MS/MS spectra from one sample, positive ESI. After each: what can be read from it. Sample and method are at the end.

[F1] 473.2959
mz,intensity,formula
89.060,331,C4H9O2+
103.075,999,C5H11O2+
131.069,32,
133.086,596,C6H13O3+
134.092,63,
147.102,528,C7H15O3+
148.106,50,
175.098,48,C8H15O4+
177.112,537,C8H17O4+
181.049,103,C9H9O4+
191.128,126,C9H19O4+
221.139,95,C10H21O5+
231.072,46,C6H15O9+
235.154,101,C11H23O5+
265.163,68,C12H25O6+
267.153,79,
283.176,70,C12H27O7+
297.154,36,
309.190,32,
311.118,31,
327.202,38,
341.222,36,
353.210,32,
359.221,33,
385.241,41,C17H37O9+
415.267,34,
429.275,56,
473.296,943,precursor
ID: Likely formula C21H44O11 ([M+H]+, ion C21H45O11+). Class: Organooxygen compounds. RT 184 s.
Structure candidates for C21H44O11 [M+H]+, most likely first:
- COCCOCCOCCOCCOCCOCCOCCOCCOCCOCCO (0.48)
- CC(CO)OCCOCCOCCOCCOCCOCCOCCOCCOCCO (in silico) (0.03)
- not listed (0.49)

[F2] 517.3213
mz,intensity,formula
89.059,181,C4H9O2+
103.076,775,C5H11O2+
117.093,53,
127.039,45,C6H7O3+
131.070,56,C6H11O3+
133.086,658,C6H13O3+
137.061,78,
147.102,571,C7H15O3+
175.096,40,C8H15O4+
177.112,433,C8H17O4+
191.128,144,C9H19O4+
211.096,467,C11H15O4+
212.102,55,
221.141,141,
235.155,98,C11H23O5+
239.146,40,
253.163,43,C11H25O6+
265.161,68,
283.174,84,C12H27O7+
285.128,42,
323.203,41,
327.204,39,C14H31O8+
371.229,58,C16H35O9+
385.241,47,C17H37O9+
429.270,35,C19H41O10+
473.292,40,C21H45O11+
473.318,34,
517.320,999,precursor
ID: Likely formula C23H48O12 ([M+H]+, ion C23H49O12+). Class: Organooxygen compounds. RT 190 s.
Structure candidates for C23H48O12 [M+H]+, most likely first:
- COCCOCCOCCOCCOCCOCCOCCOCCOCCOCCOCCO (0.52)
- CC(O)COCCOCCOCCOCCOCCOCCOCCOCCOCCOCCO (0.04)
- not listed (0.44)

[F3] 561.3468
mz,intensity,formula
87.043,43,C4H7O2+
89.060,170,C4H9O2+
103.075,525,C5H11O2+
131.070,47,C6H11O3+
133.086,356,C6H13O3+
147.102,270,C7H15O3+
148.106,48,
167.068,29,
175.099,35,
177.112,312,C8H17O4+
191.128,122,C9H19O4+
209.141,38,
221.137,89,C10H21O5+
231.099,28,
235.154,51,C11H23O5+
239.149,30,C10H23O6+
265.162,41,C12H25O6+
279.178,32,
283.172,70,
307.151,76,
327.199,67,C14H31O8+
337.106,27,
353.214,36,
385.167,36,
397.236,30,
429.271,29,C19H41O10+
517.318,33,C23H49O12+
561.347,999,precursor
ID: Likely formula C25H52O13 ([M+H]+, ion C25H53O13+). Class: Organooxygen compounds. RT 195 s.
Structure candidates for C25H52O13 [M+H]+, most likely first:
- COCCOCCOCCOCCOCCOCCOCCOCCOCCOCCOCCOCCO (0.30)
- not listed (0.70)

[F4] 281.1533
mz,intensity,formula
99.045,39,C5H7O2+
107.049,408,C7H7O+
109.066,63,
165.081,78,
171.100,48,
178.077,47,
183.081,103,C13H11O+
189.093,39,
189.126,110,C13H17O+
195.083,38,
197.060,227,C13H9O2+
198.067,46,
199.077,141,
207.079,38,C15H11O+
211.075,922,C14H11O2+
212.079,68,
213.090,37,C14H13O2+
224.081,39,
225.090,329,C15H13O2+
226.094,43,
227.133,39,
239.107,61,C16H15O2+
247.135,57,
261.145,39,
263.132,45,
263.161,38,
265.141,47,
281.153,999,precursor
ID: Ion formula C19H21O2+; adduct and structure open. RT 230 s.

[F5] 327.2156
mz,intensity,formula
95.086,312,C7H11+
119.086,241,C9H11+
125.097,461,C8H13O+
127.111,294,C8H15O+
151.076,345,C9H11O2+
155.105,426,C9H15O2+
167.106,292,C10H15O2+
175.112,350,C12H15O+
175.136,216,
179.104,249,
181.123,220,C11H17O2+
191.108,288,
195.102,303,C11H15O3+
209.122,310,
210.121,320,
231.139,249,C15H19O2+
267.158,833,C15H23O4+
273.182,396,
275.202,523,
291.194,529,C18H27O3+
293.173,465,C17H25O4+
293.213,974,
308.193,260,
309.176,441,
309.208,536,C18H29O4+
311.185,999,C17H27O5+
311.223,416,
327.216,455,precursor
ID: Best ion formula, uncertain: C18H31O5+. RT 260 s.

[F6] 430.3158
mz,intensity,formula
123.078,42,
125.095,68,C8H13O+
127.111,54,C8H15O+
151.112,43,C10H15O+
153.091,44,C9H13O2+
155.106,94,C9H15O2+
169.120,41,
189.127,43,C13H17O+
207.137,40,
209.152,61,C13H21O2+
221.155,48,C14H21O2+
227.126,86,
291.192,39,
295.226,76,C18H31O3+
341.247,36,
351.220,43,
359.257,72,C23H35O3+
377.268,321,C23H37O4+
378.278,84,
393.231,50,
393.263,66,
395.279,999,C23H39O5+
396.283,230,
411.236,70,
411.268,43,
415.230,69,
428.263,56,
430.316,67,precursor
ID: Likely formula C23H40O6 ([M+NH4]+, ion C23H44NO6+). RT 282 s.

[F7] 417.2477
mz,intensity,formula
97.101,64,C7H13+
105.069,31,
109.101,96,C8H13+
119.086,36,
125.096,137,C8H13O+
149.134,38,
155.108,67,
161.095,51,C11H13O+
167.067,31,
171.101,46,C9H15O3+
173.116,52,C9H17O3+
175.112,38,
189.113,80,C9H17O4+
190.117,34,
193.123,53,C12H17O2+
211.131,176,C12H19O3+
217.145,69,
227.128,710,C12H19O4+
228.135,44,
229.143,444,C12H21O4+
230.144,59,
245.138,495,C12H21O5+
246.139,55,
353.197,46,C19H29O6+
381.253,46,
399.239,999,C21H35O7+
400.243,202,
415.242,45,
ID: Best ion formula, uncertain: C21H37O8+. Another ion of the same compound would help confirm this. RT 288 s.

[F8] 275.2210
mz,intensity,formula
85.031,107,
95.084,545,C7H11+
99.044,98,C5H7O2+
99.086,98,
109.097,113,
120.103,95,
123.079,97,
125.100,197,
125.131,166,
127.118,95,
137.094,145,
137.132,312,C10H17+
139.110,109,
141.094,139,
143.084,98,
161.132,97,C12H17+
163.110,139,
179.178,104,C13H23+
193.196,177,C14H25+
198.188,563,
203.180,439,C15H23+
204.179,357,
211.204,642,C14H27O+
220.174,99,
221.191,642,C15H25O+
237.147,114,
239.169,100,
239.201,999,C15H27O2+
ID: Ion formula C15H31O4+; adduct and structure open. RT 306 s.

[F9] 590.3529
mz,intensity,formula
171.101,177,C9H15O3+
187.097,143,C9H15O4+
189.110,496,
209.153,168,C13H21O2+
227.129,999,C12H19O4+
229.141,140,
243.130,163,
245.141,318,C15H19NO2+•
369.227,340,C20H33O6+
377.195,152,
383.206,248,C20H31O7+
385.222,234,C20H33O7+
387.235,262,C20H35O7+
399.236,260,C21H35O7+
401.229,245,
413.218,610,C21H33O8+
415.239,144,
537.342,149,
553.311,151,
555.317,942,C29H47O10+
556.320,253,
571.306,257,
571.350,199,
573.328,735,C29H49O11+
574.342,201,
587.370,359,
588.327,145,
590.346,298,precursor
ID: Ion formula C29H52NO11+; adduct and structure open. RT 315 s.

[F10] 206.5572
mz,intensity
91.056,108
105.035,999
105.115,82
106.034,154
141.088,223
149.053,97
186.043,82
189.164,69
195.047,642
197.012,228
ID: Unassigned. RT 342 s.

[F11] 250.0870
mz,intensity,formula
85.068,68,
93.075,40,
99.081,33,
105.034,113,C7H5O+
110.115,59,
117.090,42,
122.069,62,
126.108,69,
159.065,50,
163.068,68,
176.062,109,C14H8+•
177.066,96,
182.098,45,
204.085,335,
205.090,46,
206.083,65,
209.116,51,
215.098,72,
222.089,91,
232.075,999,C16H10NO+
233.077,102,
233.136,54,
250.087,985,precursor
ID: Ion formula C16H12NO2+; adduct and structure open. Possibly formed in the source. RT 454 s.

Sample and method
Study organism: Homo sapiens
Mass spectrometer: maXis
Preparation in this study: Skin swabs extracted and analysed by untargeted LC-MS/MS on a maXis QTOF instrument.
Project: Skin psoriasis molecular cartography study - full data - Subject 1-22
Keywords: Skin, Psoriasis
